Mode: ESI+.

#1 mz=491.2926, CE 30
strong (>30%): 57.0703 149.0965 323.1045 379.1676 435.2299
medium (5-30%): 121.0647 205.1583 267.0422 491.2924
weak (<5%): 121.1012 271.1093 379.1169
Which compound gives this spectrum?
Likely formula C28H43O5P ([M+H]+, ion C28H44O5P+). Estimated probability 0.97. tR 48 s.
Assigned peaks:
57.0703 C4H9+
121.0647 C8H9O+
149.0965 C10H13O+
205.1583 C14H21O+
267.0422 C12H12O5P+
271.1093 C13H20O4P+
323.1045 C16H20O5P+
379.1676 C20H28O5P+
435.2299 C24H36O5P+
491.2924 C28H44O5P+ (precursor)

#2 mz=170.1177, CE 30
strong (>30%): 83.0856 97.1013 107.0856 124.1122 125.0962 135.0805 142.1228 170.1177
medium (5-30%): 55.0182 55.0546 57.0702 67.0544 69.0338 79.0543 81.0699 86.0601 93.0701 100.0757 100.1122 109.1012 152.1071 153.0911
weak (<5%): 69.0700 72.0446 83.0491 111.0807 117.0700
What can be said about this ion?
Ion formula C9H16NO2+; adduct and structure open. Estimated probability 1.00. tR 40 s.
Assigned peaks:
55.0182 C3H3O+
55.0546 C4H7+
57.0702 C4H9+
67.0544 C5H7+
69.0338 C4H5O+
69.0700 C5H9+
79.0543 C6H7+
81.0699 C6H9+
83.0856 C6H11+
86.0601 C4H8NO+
93.0701 C7H9+
97.1013 C7H13+
100.0757 C5H10NO+
100.1122 C6H14N+
107.0856 C8H11+
109.1012 C8H13+
111.0807 C7H11O+
124.1122 C8H14N+
125.0962 C8H13O+
135.0805 C9H11O+
142.1228 C8H16NO+
152.1071 C9H14NO+
153.0911 C9H13O2+
170.1177 C9H16NO2+ (precursor)

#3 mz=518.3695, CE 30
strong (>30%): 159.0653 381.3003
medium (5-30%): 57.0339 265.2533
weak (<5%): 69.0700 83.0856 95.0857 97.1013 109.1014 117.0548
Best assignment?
Ion formula C27H52NO8+; adduct and structure open. Estimated probability 1.00. tR 53 s.
Assigned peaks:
57.0339 C3H5O+
159.0653 C7H11O4+
265.2533 C18H33O+
381.3003 C23H41O4+

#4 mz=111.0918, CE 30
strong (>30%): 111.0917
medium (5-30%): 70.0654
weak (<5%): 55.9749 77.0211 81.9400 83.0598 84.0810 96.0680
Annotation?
Ion formula C6H11N2+; adduct and structure open. Estimated probability 1.00. tR 51 s.
Assigned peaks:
70.0654 C4H8N+
83.0598 C4H7N2+
84.0810 C5H10N+
111.0917 C6H11N2+ (precursor)

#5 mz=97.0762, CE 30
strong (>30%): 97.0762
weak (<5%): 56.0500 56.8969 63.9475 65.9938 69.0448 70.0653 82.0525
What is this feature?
Ion formula C5H9N2+; adduct and structure open. Estimated probability 1.00. tR 48 s.
Assigned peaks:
56.0500 C3H6N+
69.0448 C3H5N2+
70.0653 C4H8N+
97.0762 C5H9N2+ (precursor)

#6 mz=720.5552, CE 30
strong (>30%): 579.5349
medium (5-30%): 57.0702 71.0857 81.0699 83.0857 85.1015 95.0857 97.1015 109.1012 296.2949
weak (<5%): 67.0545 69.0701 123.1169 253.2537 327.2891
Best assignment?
Fragments are those of a phosphatidylethanolamine. Mass fits PE 34:0, C39H78NO8P, as [M+H]+. Sum composition; the individual chains are not resolved. tR 44 s.
Assigned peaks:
57.0702 C4H9+
71.0857 C5H11+
81.0699 C6H9+
83.0857 C6H11+
85.1015 C6H13+
95.0857 C7H11+
97.1015 C7H13+
109.1012 C8H13+
123.1169 C9H15+
253.2537 C17H33O+
296.2949 C19H38NO+
327.2891 C20H39O3+
579.5349 C37H71O4+

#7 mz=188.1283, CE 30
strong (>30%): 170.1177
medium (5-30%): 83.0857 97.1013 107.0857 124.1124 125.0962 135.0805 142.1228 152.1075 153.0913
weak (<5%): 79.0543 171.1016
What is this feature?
Likely formula C9H17NO3 ([M+H]+, ion C9H18NO3+). Likely class: Fatty Acyls. Estimated probability 0.98. tR 42 s.
Assigned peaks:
79.0543 C6H7+
83.0857 C6H11+
97.1013 C7H13+
107.0857 C8H11+
124.1124 C8H14N+
125.0962 C8H13O+
135.0805 C9H11O+
142.1228 C8H16NO+
152.1075 C9H14NO+
153.0913 C9H13O2+
170.1177 C9H16NO2+
Chance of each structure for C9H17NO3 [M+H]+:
9-amino-9-oxononanoic acid, NC(=O)CCCCCCCC(=O)O 0.35
8-amino-7-oxononanoic acid, CC(N)C(=O)CCCCCC(=O)O 0.07
8-amino-2-methyl-8-oxooctanoic acid, CC(CCCCCC(N)=O)C(=O)O 0.05
not listed 0.53

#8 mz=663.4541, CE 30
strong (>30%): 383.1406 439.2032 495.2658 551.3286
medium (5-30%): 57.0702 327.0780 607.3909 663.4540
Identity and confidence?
Unassigned. tR 51 s.

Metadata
Organism or sample type: Arabidopsis thaliana
MS platform: Thermo Q Exactive HF hybrid Orbitrap
This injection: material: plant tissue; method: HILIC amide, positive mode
Data set: Arabidopsis Nit1 knockout metabolomics
Accession: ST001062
